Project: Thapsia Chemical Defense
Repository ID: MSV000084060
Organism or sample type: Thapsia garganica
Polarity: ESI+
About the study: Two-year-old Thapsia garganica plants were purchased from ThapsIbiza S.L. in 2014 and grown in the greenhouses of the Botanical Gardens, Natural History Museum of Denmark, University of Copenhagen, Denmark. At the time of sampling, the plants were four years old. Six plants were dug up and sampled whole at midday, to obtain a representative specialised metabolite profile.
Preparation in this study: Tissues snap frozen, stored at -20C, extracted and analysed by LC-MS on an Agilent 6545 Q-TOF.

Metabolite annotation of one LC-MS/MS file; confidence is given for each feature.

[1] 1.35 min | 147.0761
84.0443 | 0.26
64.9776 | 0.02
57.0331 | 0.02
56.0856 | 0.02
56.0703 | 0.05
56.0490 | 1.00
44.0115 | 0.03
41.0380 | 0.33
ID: [M+H]+ of C5H10N2O3. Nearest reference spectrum Glutamine, N=C(O)CCC(N)C(=O)O; the fit is partial, so an isomer is as likely. (Organic acids and derivatives > Carboxylic acids and derivatives).
Assigned peaks: 41.0380 = C3H5+; 56.0490 = C3H6N+ (C2H5NO3 lost); 57.0331 = C3H5O+ (C2H6N2O2 lost); 84.0443 = C4H6NO+ (CH5NO2 lost)

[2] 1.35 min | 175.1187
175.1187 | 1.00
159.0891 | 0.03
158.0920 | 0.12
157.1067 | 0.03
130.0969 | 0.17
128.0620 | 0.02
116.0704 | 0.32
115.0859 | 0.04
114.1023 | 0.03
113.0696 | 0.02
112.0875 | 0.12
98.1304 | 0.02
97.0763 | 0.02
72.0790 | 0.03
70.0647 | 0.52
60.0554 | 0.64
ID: [M+H]+, C6H14N4O2, N=C(N)NCCCC(N)C(=O)O, Arginine [level 2].
Assigned peaks: 70.0647 = C4H8N+; 112.0875 = C5H10N3+ (CH5NO2 lost); 113.0696 = C5H9N2O+ (CH6N2O lost); 114.1023 = C5H12N3+ (CH3NO2 lost); 115.0859 = C5H11N2O+ (CH4N2O lost); 116.0704 = C5H10NO2+ from *CCCC(N)C(=O)O; 130.0969 = C5H12N3O+ (CH3NO lost); 158.0920 = C6H12N3O2+ (NH3 lost); 175.1187 = C6H15N4O2+ (precursor)

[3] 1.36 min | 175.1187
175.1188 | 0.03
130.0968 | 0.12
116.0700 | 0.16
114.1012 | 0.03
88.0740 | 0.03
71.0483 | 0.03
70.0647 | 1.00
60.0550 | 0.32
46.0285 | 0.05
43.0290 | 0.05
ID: C6H14N4O2, seen as [M+H]+. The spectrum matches Arginine, N=C(N)NCCCC(N)C(=O)O (MSI level 2). Compound class: Organic acids and derivatives > Carboxylic acids and derivatives.
Assigned peaks: 70.0647 = C4H8N+; 71.0483 = C4H7O+; 116.0700 = C5H10NO2+ from *CCCC(N)C(=O)O; 130.0968 = C5H12N3O+ (CH3NO lost); 175.1188 = C6H15N4O2+ (precursor)

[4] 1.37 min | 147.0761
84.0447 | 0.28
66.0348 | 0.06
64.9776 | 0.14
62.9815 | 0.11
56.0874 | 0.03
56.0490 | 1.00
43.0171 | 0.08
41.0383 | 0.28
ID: The ion is C5H11N2O3+. Class: Carboxylic acids and derivatives.
Assigned peaks: 41.0383 = C3H5+; 43.0171 = C2H3O+; 56.0490 = C3H6N+ (C2H5NO3 lost); 66.0348 = C4H4N+ (CH7NO3 lost); 84.0447 = C4H6NO+ (CH5NO2 lost)

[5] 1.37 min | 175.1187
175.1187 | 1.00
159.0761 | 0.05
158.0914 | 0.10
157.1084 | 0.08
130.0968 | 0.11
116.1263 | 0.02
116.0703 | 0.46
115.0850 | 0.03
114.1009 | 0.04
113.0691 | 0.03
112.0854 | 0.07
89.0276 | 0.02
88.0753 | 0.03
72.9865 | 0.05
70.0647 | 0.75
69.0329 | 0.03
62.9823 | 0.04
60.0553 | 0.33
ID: [M+H]+, C6H14N4O2, N=C(N)NCCCC(N)C(=O)O, Arginine [level 2] Regioisomers cannot be ruled out by MS2. Belongs to Organic acids and derivatives / Carboxylic acids and derivatives.
Assigned peaks: 70.0647 = C4H8N+; 116.0703 = C5H10NO2+ from *CCCC(N)C(=O)O; 130.0968 = C5H12N3O+ (CH3NO lost); 157.1084 = C6H13N4O+ (H2O lost); 158.0914 = C6H12N3O2+ (NH3 lost); 175.1187 = C6H15N4O2+ (precursor)

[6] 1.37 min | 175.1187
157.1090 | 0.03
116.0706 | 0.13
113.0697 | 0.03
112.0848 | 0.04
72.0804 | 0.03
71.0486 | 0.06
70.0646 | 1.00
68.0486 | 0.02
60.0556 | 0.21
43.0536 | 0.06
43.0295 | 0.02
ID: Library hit: Arginine; C6H14N4O2; [M+H]+; C(CCNC(=N)N)C(N)C(=O)O.
Assigned peaks: 70.0646 = C4H8N+; 71.0486 = C4H7O+; 72.0804 = C4H10N+; 116.0706 = C5H10NO2+ from *CCCC(N)C(=O)O

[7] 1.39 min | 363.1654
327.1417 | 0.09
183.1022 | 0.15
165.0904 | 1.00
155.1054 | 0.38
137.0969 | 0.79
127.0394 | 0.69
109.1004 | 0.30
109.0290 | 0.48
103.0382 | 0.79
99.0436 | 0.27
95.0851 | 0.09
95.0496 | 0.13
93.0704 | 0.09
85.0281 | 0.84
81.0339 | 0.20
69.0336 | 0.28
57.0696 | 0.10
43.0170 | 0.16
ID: Likely formula C16H26O9 ([M+H]+, ion C16H27O9+).
Assigned peaks: 43.0170 = C2H3O+; 57.0696 = C4H9+; 69.0336 = C4H5O+; 81.0339 = C5H5O+; 85.0281 = C4H5O2+; 93.0704 = C7H9+; 95.0496 = C6H7O+; 95.0851 = C7H11+; 99.0436 = C5H7O2+; 103.0382 = C4H7O3+; 109.0290 = C6H5O2+; 109.1004 = C8H13+; 127.0394 = C6H7O3+; 137.0969 = C9H13O+; 155.1054 = C9H15O2+; 165.0904 = C10H13O2+; 183.1022 = C10H15O3+; 327.1417 = C16H23O7+ (2 H2O lost)

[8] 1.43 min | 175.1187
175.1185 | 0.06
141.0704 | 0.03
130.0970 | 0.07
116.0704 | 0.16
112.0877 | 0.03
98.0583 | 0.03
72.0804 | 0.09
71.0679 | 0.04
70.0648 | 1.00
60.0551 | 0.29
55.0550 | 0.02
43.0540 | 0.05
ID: Arginine, C6H14N4O2, [M+H]+, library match (level 2). SMILES N=C(N)NCCCC(N)C(=O)O Stereochemistry is not determined.
Assigned peaks: 70.0648 = C4H8N+; 72.0804 = C4H10N+; 112.0877 = C5H10N3+ (CH5NO2 lost); 116.0704 = C5H10NO2+ from *CCCC(N)C(=O)O; 130.0970 = C5H12N3O+ (CH3NO lost); 175.1185 = C6H15N4O2+ (precursor)

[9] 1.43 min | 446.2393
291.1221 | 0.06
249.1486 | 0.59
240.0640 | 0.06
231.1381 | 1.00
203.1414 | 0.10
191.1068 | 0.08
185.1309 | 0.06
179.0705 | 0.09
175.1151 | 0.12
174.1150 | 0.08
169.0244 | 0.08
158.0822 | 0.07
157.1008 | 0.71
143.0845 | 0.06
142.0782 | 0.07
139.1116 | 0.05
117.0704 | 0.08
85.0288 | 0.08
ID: Likely formula C21H32O9 ([M+NH4]+, ion C21H36NO9+).
Assigned peaks: 85.0288 = C4H5O2+; 117.0704 = C9H9+; 139.1116 = C9H15O+; 143.0845 = C11H11+; 157.1008 = C12H13+; 179.0705 = C10H11O3+; 185.1309 = C14H17+; 191.1068 = C12H15O2+; 203.1414 = C14H19O+; 231.1381 = C15H19O2+; 240.0640 = C14H10NO3+; 249.1486 = C15H21O3+

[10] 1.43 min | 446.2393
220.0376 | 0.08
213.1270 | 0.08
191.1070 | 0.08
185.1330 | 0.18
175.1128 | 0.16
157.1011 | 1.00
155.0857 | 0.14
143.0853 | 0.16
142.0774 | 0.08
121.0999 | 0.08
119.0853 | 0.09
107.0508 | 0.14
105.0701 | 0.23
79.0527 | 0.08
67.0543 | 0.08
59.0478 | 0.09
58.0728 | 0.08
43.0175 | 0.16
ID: Likely formula C21H32O9 ([M+NH4]+, ion C21H36NO9+).
Assigned peaks: 43.0175 = C2H3O+; 67.0543 = C5H7+; 105.0701 = C8H9+; 119.0853 = C9H11+; 121.0999 = C9H13+; 143.0853 = C11H11+; 155.0857 = C12H11+; 157.1011 = C12H13+; 175.1128 = C12H15O+; 185.1330 = C14H17+; 191.1070 = C12H15O2+; 213.1270 = C15H17O+

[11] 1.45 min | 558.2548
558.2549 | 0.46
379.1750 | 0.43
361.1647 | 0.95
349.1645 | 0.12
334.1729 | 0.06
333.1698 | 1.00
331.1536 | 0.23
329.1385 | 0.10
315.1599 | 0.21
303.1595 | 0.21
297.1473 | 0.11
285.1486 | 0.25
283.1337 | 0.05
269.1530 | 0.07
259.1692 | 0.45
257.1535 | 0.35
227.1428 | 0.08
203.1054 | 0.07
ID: Likely formula C26H36O12 ([M+NH4]+, ion C26H40NO12+).
Assigned peaks: 203.1054 = C13H15O2+; 227.1428 = C16H19O+; 257.1535 = C17H21O2+; 259.1692 = C17H23O2+; 269.1530 = C18H21O2+; 283.1337 = C18H19O3+; 285.1486 = C18H21O3+; 297.1473 = C19H21O3+; 303.1595 = C18H23O4+; 315.1599 = C19H23O4+; 331.1536 = C19H23O5+; 333.1698 = C19H25O5+; 349.1645 = C19H25O6+; 361.1647 = C20H25O6+; 379.1750 = C20H27O7+; 558.2549 = C26H40NO12+ (precursor)

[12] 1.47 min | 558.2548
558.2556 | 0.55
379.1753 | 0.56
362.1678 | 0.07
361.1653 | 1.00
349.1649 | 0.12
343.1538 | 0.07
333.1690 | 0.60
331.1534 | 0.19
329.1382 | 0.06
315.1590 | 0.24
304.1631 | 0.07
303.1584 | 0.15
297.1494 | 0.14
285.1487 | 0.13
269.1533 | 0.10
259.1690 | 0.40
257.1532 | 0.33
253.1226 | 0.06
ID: Likely formula C26H36O12 ([M+NH4]+, ion C26H40NO12+).
Assigned peaks: 253.1226 = C17H17O2+; 257.1532 = C17H21O2+; 259.1690 = C17H23O2+; 269.1533 = C18H21O2+; 285.1487 = C18H21O3+; 297.1494 = C19H21O3+; 303.1584 = C18H23O4+; 315.1590 = C19H23O4+; 331.1534 = C19H23O5+; 333.1690 = C19H25O5+; 349.1649 = C19H25O6+; 361.1653 = C20H25O6+; 379.1753 = C20H27O7+; 558.2556 = C26H40NO12+ (precursor)

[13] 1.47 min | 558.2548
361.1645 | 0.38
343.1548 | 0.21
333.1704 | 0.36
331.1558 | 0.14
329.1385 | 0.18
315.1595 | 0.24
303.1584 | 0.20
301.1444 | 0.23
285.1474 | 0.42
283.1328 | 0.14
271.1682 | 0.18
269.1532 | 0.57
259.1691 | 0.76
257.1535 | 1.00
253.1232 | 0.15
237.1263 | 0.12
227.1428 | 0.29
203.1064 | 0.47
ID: Likely formula C26H36O12 ([M+NH4]+, ion C26H40NO12+).
Assigned peaks: 203.1064 = C13H15O2+; 227.1428 = C16H19O+; 237.1263 = C17H17O+; 253.1232 = C17H17O2+; 257.1535 = C17H21O2+; 259.1691 = C17H23O2+; 269.1532 = C18H21O2+; 271.1682 = C18H23O2+; 283.1328 = C18H19O3+; 285.1474 = C18H21O3+; 301.1444 = C18H21O4+; 303.1584 = C18H23O4+; 315.1595 = C19H23O4+; 331.1558 = C19H23O5+; 333.1704 = C19H25O5+; 361.1645 = C20H25O6+

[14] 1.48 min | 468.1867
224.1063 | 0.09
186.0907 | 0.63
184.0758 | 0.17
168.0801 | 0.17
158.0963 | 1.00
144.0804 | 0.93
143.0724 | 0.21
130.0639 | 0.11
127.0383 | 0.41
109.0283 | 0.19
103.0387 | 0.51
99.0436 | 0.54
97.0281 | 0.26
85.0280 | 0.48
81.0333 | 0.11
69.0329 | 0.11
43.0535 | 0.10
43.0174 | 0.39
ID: Likely formula C22H29NO10 ([M+H]+, ion C22H30NO10+).
Assigned peaks: 43.0174 = C2H3O+; 43.0535 = C3H7+; 69.0329 = C4H5O+; 81.0333 = C5H5O+; 85.0280 = C4H5O2+; 97.0281 = C5H5O2+; 99.0436 = C5H7O2+; 103.0387 = C4H7O3+; 109.0283 = C6H5O2+; 127.0383 = C6H7O3+; 130.0639 = C9H8N+; 143.0724 = C10H9N+•; 144.0804 = C10H10N+; 158.0963 = C11H12N+; 168.0801 = C12H10N+; 184.0758 = C12H10NO+; 186.0907 = C12H12NO+; 224.1063 = C15H14NO+
Candidates for C22H29NO10 [M+H]+, with the chance of each: CC(O)(CC(=O)O)CC(=O)OCC1OC(OCCc2c[nH]c3ccccc23)C(O)C(O)C1O (in silico) (0.18); something else (0.82)

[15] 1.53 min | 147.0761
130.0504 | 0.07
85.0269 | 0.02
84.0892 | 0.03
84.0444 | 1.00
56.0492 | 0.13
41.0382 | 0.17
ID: Neutral formula C5H10N2O3 ([M+H]+); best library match Glutamine, SMILES C(=N)(O)CCC(N)C(=O)O. A positional isomer or stereoisomer could give the same spectrum.
Assigned peaks: 41.0382 = C3H5+; 56.0492 = C3H6N+ (C2H5NO3 lost); 84.0444 = C4H6NO+ (CH5NO2 lost); 130.0504 = C5H8NO3+ (NH3 lost)

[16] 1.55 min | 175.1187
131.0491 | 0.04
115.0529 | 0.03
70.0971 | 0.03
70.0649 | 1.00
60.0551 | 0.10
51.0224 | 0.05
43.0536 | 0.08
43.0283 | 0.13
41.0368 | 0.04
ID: [M+H]+, C6H14N4O2, C(=O)(O)C(N)CCCNC(=N)N, Arginine [level 2].
Assigned peaks: 43.0536 = C3H7+; 70.0649 = C4H8N+

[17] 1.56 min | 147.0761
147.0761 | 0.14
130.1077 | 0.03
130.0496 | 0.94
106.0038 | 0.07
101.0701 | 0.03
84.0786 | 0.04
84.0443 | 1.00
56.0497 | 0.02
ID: Putatively Glutamine (C5H10N2O3, [M+H]+): N=C(O)CCC(N)C(=O)O Stereochemistry is not determined. Belongs to Carboxylic acids and derivatives.
Assigned peaks: 56.0497 = C3H6N+ (C2H5NO3 lost); 84.0443 = C4H6NO+ (CH5NO2 lost); 101.0701 = C4H9N2O+ (CH2O2 lost); 130.0496 = C5H8NO3+ (NH3 lost); 147.0761 = C5H11N2O3+ (precursor)

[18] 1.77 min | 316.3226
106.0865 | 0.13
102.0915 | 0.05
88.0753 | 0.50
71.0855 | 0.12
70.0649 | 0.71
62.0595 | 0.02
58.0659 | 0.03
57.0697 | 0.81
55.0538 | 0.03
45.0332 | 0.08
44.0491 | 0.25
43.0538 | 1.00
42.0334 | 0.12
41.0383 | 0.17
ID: Likely formula C19H41NO2 ([M+H]+, ion C19H42NO2+).
Assigned peaks: 41.0383 = C3H5+; 42.0334 = C2H4N+; 43.0538 = C3H7+; 44.0491 = C2H6N+; 45.0332 = C2H5O+; 57.0697 = C4H9+; 70.0649 = C4H8N+; 71.0855 = C5H11+; 88.0753 = C4H10NO+; 102.0915 = C5H12NO+; 106.0865 = C4H12NO2+
Candidates for C19H41NO2 [M+H]+, with the chance of each: 2-[2-hydroxyethyl(pentadecyl)amino]ethanol, CCCCCCCCCCCCCCCN(CCO)CCO (0.44); 2-[2-hydroxyethyl(13-methyltetradecyl)amino]ethanol, CC(C)CCCCCCCCCCCCN(CCO)CCO (0.04); something else (0.52)

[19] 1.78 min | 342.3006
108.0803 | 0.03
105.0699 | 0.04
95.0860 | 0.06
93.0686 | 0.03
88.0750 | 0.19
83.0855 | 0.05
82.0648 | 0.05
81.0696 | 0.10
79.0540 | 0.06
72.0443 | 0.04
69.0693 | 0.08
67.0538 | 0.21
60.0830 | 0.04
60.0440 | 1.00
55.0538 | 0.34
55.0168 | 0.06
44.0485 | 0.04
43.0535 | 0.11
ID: Likely formula C20H39NO3 ([M+H]+, ion C20H40NO3+).
Assigned peaks: 43.0535 = C3H7+; 44.0485 = C2H6N+; 55.0168 = C3H3O+; 55.0538 = C4H7+; 60.0440 = C2H6NO+; 67.0538 = C5H7+; 69.0693 = C5H9+; 72.0443 = C3H6NO+; 79.0540 = C6H7+; 81.0696 = C6H9+; 82.0648 = C5H8N+; 83.0855 = C6H11+; 88.0750 = C4H10NO+; 95.0860 = C7H11+

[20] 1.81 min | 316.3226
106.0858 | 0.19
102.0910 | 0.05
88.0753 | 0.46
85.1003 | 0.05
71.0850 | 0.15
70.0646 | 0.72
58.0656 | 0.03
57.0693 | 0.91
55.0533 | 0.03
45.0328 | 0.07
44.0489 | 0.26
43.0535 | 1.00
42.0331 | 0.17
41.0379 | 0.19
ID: Likely formula C19H41NO2 ([M+H]+, ion C19H42NO2+). Class: Organonitrogen compounds.
Assigned peaks: 41.0379 = C3H5+; 42.0331 = C2H4N+; 43.0535 = C3H7+; 44.0489 = C2H6N+; 45.0328 = C2H5O+; 57.0693 = C4H9+; 70.0646 = C4H8N+; 71.0850 = C5H11+; 85.1003 = C6H13+; 88.0753 = C4H10NO+; 102.0910 = C5H12NO+; 106.0858 = C4H12NO2+
Candidates for C19H41NO2 [M+H]+, with the chance of each: 2-[2-hydroxyethyl(pentadecyl)amino]ethanol, CCCCCCCCCCCCCCCN(CCO)CCO (0.44); 2-[2-hydroxyethyl(13-methyltetradecyl)amino]ethanol, CC(C)CCCCCCCCCCCCN(CCO)CCO (0.04); something else (0.52)
